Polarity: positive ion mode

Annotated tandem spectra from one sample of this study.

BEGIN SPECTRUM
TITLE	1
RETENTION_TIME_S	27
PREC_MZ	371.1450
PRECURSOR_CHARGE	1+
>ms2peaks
m/z 70.0654; I 123; ion C4H8N+ | m/z 84.0445; I 106; ion C4H6NO+ | m/z 84.0809; I 103; ion C5H10N+ | m/z 97.0285; I 174; ion C5H5O2+ | m/z 116.0708; I 469; ion C5H10NO2+ | m/z 128.0709; I 186; ion C6H10NO2+ | m/z 164.0705; I 78; ion C9H10NO2+ | m/z 181.0972; I 59; ion C9H13N2O2+ |
m/z 192.0659; I 375; ion C10H10NO3+ | m/z 193.0693; I 55 | m/z 209.0924; I 76; ion C10H13N2O3+ | m/z 220.0607; I 50; ion C11H10NO4+ | m/z 227.1027; I 999; ion C10H15N2O4+ | m/z 228.1063; I 130 | m/z 239.1024; I 59; ion C11H15N2O4+ | m/z 323.1239; I 48; ion C15H19N2O6+ (CH4O2 lost) |
m/z 335.1239; I 123; ion C16H19N2O6+ (2 H2O lost) | m/z 353.1355; I 63; ion C16H21N2O7+ (H2O lost)
END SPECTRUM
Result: Composition C16H23N2O8+; not identified further. Likely class: Carboxylic acids and derivatives. Confidence 1.00.

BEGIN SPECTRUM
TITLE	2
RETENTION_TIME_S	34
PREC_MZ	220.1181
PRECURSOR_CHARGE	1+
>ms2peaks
m/z 72.0447; I 86; ion C3H6NO+ | m/z 85.0649; I 74; ion C5H9O+ | m/z 90.0550; I 999; ion C3H8NO2+ | m/z 98.0237; I 73; ion C4H4NO2+ | m/z 103.0754; I 63; ion C5H11O2+ (piece *C(O)C(C)(C)CO) | m/z 116.0344; I 145; ion C4H6NO3+ (piece *C(=O)NCCC(=O)O) | m/z 124.0760; I 114; ion C7H10NO+ (C2H8O4 lost) | m/z 142.0865; I 60; ion C7H12NO2+ (C2H6O3 lost) |
m/z 184.0972; I 228; ion C9H14NO3+ (2 H2O lost) | m/z 202.1078; I 302; ion C9H16NO4+ (H2O lost) | m/z 220.1180; I 344; ion C9H18NO5+ precursor
END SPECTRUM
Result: Level 2: pantothenic acid | C9H17NO5 | [M+H]+ | CC(C)(CO)C(O)C(=O)NCCC(=O)O No standard was run, so an isomer is possible.

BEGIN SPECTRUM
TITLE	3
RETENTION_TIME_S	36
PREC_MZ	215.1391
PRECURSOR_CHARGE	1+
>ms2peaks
m/z 70.0654; I 147; ion C4H8N+ | m/z 72.0811; I 519; ion C4H10N+ | m/z 73.0844; I 43 | m/z 86.0965; I 286; ion C5H12N+ | m/z 95.0492; I 43; ion C6H7O+ | m/z 107.0858; I 48; ion C8H11+ | m/z 116.0708; I 999; ion C5H10NO2+ (C5H9NO lost) | m/z 117.0740; I 69 |
m/z 198.0766; I 43 | m/z 198.1857; I 124 | m/z 215.1391; I 183; ion C10H19N2O3+ precursor
END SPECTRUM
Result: Likely formula C10H18N2O3 ([M+H]+, ion C10H19N2O3+). Likely class: Carboxylic acids and derivatives. Confidence 0.98.

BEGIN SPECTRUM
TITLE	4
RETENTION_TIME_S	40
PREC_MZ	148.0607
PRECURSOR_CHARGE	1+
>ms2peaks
m/z 84.0445; I 999; ion C4H6NO+ (CH2O2 + H2O lost) | m/z 84.0809; I 142 | m/z 85.0479; I 44 | m/z 87.0442; I 49; ion C4H7O2+ (CH3NO2 lost) | m/z 88.0394; I 44; ion C3H6NO2+ (C2H4O2 lost) | m/z 88.9526; I 44 | m/z 89.9400; I 75 | m/z 97.0078; I 72 |
m/z 102.0551; I 301; ion C4H8NO2+ (CH2O2 lost) | m/z 105.0337; I 219 | m/z 107.9506; I 109 | m/z 125.9612; I 64 | m/z 130.0502; I 309; ion C5H8NO3+ (H2O lost) | m/z 130.0867; I 63 | m/z 130.9667; I 119 | m/z 148.0605; I 89; ion C5H10NO4+ precursor
END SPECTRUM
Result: Best structure, with high confidence: glutamic acid, NC(CCC(=O)O)C(=O)O (C5H9NO4, [M+H]+). Likely class: Carboxylic acids and derivatives. Confidence 0.92.
Chance of each structure for C5H9NO4 [M+H]+: glutamic acid, NC(CCC(=O)O)C(=O)O, p=0.92; not listed, p=0.08

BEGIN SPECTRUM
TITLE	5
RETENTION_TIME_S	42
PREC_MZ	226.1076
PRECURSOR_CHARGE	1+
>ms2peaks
m/z 55.0548; I 107; ion C4H7+ | m/z 70.0654; I 596; ion C4H8N+ | m/z 84.0444; I 581; ion C4H6NO+ | m/z 84.0810; I 131; ion C5H10N+ | m/z 86.0965; I 94; ion C5H12N+ | m/z 90.9767; I 163 | m/z 101.0598; I 176; ion C5H9O2+ | m/z 116.0708; I 999; ion C5H10NO2+ |
m/z 126.0549; I 323; ion C6H8NO2+ | m/z 133.0321; I 265 | m/z 136.0763; I 136; ion C8H10NO+ (C3H6O3 lost) | m/z 149.0600; I 133; ion C9H9O2+ (C2H7NO2 lost) | m/z 166.0862; I 101; ion C9H12NO2+ (C2H4O2 lost) | m/z 180.0659; I 118; ion C9H10NO3+ (C2H6O lost) | m/z 181.0976; I 174 | m/z 182.0813; I 201; ion C9H12NO3+ (C2H4O lost) |
m/z 210.1240; I 91 | m/z 226.1070; I 875; ion C11H16NO4+ precursor
END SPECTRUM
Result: Composition C11H16NO4+; not identified further. Confidence 1.00.

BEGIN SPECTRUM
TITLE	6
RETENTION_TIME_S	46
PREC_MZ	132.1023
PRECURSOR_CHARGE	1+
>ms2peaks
m/z 69.0702; I 56; ion C5H9+ (CH5NO2 lost) | m/z 72.9374; I 314 | m/z 86.0966; I 999; ion C5H12N+ (CH2O2 lost) | m/z 87.0999; I 70 | m/z 90.9478; I 81 | m/z 99.0033; I 42 | m/z 113.9639; I 252 | m/z 122.0194; I 97 |
m/z 125.0028; I 43 | m/z 132.1023; I 123; ion C6H14NO2+ precursor
END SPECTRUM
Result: Likely formula C6H13NO2 ([M+H]+, ion C6H14NO2+). Confidence 0.98.
Chance of each structure for C6H13NO2 [M+H]+: Leucine, CC(C)CC(N)C(=O)O, p=0.23; Isoleucine, CCC(C)C(N)C(=O)O, p=0.12; Norleucine, CCCCC(N)C(=O)O, p=0.05; not listed, p=0.60

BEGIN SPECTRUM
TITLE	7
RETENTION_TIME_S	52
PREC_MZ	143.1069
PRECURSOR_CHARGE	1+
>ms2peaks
m/z 55.0547; I 145; ion C4H7+ (C4H8O2 lost) | m/z 57.0704; I 109; ion C4H9+ (C4H6O2 lost) | m/z 69.0338; I 83; ion C4H5O+ (C4H10O lost) | m/z 71.0494; I 999; ion C4H7O+ (C4H8O lost) | m/z 73.0651; I 140; ion C4H9O+ (C4H6O lost) | m/z 83.0493; I 119; ion C5H7O+ (C3H8O lost) | m/z 83.0857; I 123; ion C6H11+ (C2H4O2 lost) | m/z 84.9598; I 481 |
m/z 85.0649; I 509; ion C5H9O+ (C3H6O lost) | m/z 97.1013; I 246; ion C7H13+ (CH2O2 lost) | m/z 99.0441; I 73; ion C5H7O2+ (C3H8 lost) | m/z 100.1121; I 68 | m/z 102.9704; I 69 | m/z 107.0857; I 643; ion C8H11+ (2 H2O lost) | m/z 120.0238; I 136 | m/z 122.0195; I 65 |
m/z 125.0964; I 426; ion C8H13O+ (H2O lost) | m/z 143.1069; I 166; ion C8H15O2+ precursor
END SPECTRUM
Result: Likely formula C8H14O2 ([M+H]+, ion C8H15O2+). Confidence 0.88.

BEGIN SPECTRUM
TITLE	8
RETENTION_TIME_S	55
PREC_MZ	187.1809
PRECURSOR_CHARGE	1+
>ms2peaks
m/z 55.9349; I 42 | m/z 57.0704; I 75; ion C4H9+ | m/z 85.0649; I 91; ion C5H9O+ | m/z 86.0965; I 999; ion C5H12N+ | m/z 87.0998; I 58 | m/z 103.1230; I 89; ion C5H15N2+ (C5H8O lost) | m/z 114.0915; I 42; ion C6H12NO+ (C4H11N lost) | m/z 141.0914; I 48 |
m/z 163.9403; I 44 | m/z 170.1541; I 390; ion C10H20NO+ (NH3 lost) | m/z 187.1809; I 568; ion C10H23N2O+ precursor
END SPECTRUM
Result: Likely formula C10H22N2O ([M+H]+, ion C10H23N2O+). Confidence 0.97.
Chance of each structure for C10H22N2O [M+H]+: C5:0 Cadaverine, CCCCC(=O)NCCCCCN (in silico), p=0.06; N-(5-aminopentyl)-3-methylbutanamide, CC(C)CC(=O)NCCCCCN (in silico), p=0.05; not listed, p=0.89

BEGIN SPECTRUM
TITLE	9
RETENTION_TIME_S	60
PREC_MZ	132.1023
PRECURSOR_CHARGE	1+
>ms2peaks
m/z 69.0702; I 48; ion C5H9+ (CH5NO2 lost) | m/z 72.9374; I 269 | m/z 86.0965; I 999; ion C5H12N+ (CH2O2 lost) | m/z 87.0999; I 66 | m/z 90.9478; I 96 | m/z 113.9639; I 256 | m/z 122.0195; I 98 | m/z 125.0027; I 44 |
m/z 132.1022; I 92; ion C6H14NO2+ precursor
END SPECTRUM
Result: Likely formula C6H13NO2 ([M+H]+, ion C6H14NO2+). Confidence 0.99.
Chance of each structure for C6H13NO2 [M+H]+: Leucine, CC(C)CC(N)C(=O)O, p=0.23; Isoleucine, CCC(C)C(N)C(=O)O, p=0.12; Norleucine, CCCCC(N)C(=O)O, p=0.05; not listed, p=0.60

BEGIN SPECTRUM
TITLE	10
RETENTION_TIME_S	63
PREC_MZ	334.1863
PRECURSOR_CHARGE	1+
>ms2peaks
m/z 154.1225; I 93; ion C9H16NO+ | m/z 166.1227; I 303; ion C10H16NO+ | m/z 196.1339; I 40; ion C11H18NO2+ | m/z 220.1333; I 53; ion C13H18NO2+ | m/z 262.1438; I 147; ion C15H20NO3+ (H8O4 lost) | m/z 263.1466; I 42 | m/z 280.1545; I 81; ion C15H22NO4+ (3 H2O lost) | m/z 298.1646; I 113; ion C15H24NO5+ (2 H2O lost) |
m/z 316.1754; I 999; ion C15H26NO6+ (H2O lost) | m/z 317.1789; I 220 | m/z 334.1862; I 660; ion C15H28NO7+ precursor
END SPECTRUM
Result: Likely formula C15H27NO7 ([M+H]+, ion C15H28NO7+). Confidence 0.90.

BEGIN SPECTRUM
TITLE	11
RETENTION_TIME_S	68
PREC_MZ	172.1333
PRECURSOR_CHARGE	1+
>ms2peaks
m/z 55.0183; I 42; ion C3H3O+ | m/z 95.0855; I 58; ion C7H11+ (C2H7NO2 lost) | m/z 119.0858; I 73; ion C9H11+ (2 H2O + NH3 lost) | m/z 137.0965; I 361; ion C9H13O+ (H2O + NH3 lost) | m/z 154.1228; I 999; ion C9H16NO+ (H2O lost) | m/z 155.1068; I 54; ion C9H15O2+ (NH3 lost) | m/z 155.1260; I 111 | m/z 172.1333; I 555; ion C9H18NO2+ precursor
END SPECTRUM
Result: Level 2: gabapentin | C9H17NO2 | [M+H]+ | NCC1(CC(=O)O)CCCCC1. (Carboxylic acids and derivatives)

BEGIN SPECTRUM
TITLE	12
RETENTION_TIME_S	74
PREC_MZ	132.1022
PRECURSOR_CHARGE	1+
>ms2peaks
m/z 69.0702; I 48; ion C5H9+ (CH5NO2 lost) | m/z 72.9374; I 283 | m/z 86.0965; I 999; ion C5H12N+ (CH2O2 lost) | m/z 87.0999; I 57 | m/z 90.9478; I 96 | m/z 99.0032; I 45 | m/z 113.9639; I 267 | m/z 122.0195; I 109 |
m/z 132.1022; I 84; ion C6H14NO2+ precursor
END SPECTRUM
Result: Likely formula C6H13NO2 ([M+H]+, ion C6H14NO2+). Likely class: Carboxylic acids and derivatives. Confidence 0.99.
Chance of each structure for C6H13NO2 [M+H]+: Leucine, CC(C)CC(N)C(=O)O, p=0.23; Isoleucine, CCC(C)C(N)C(=O)O, p=0.12; Norleucine, CCCCC(N)C(=O)O, p=0.05; not listed, p=0.60
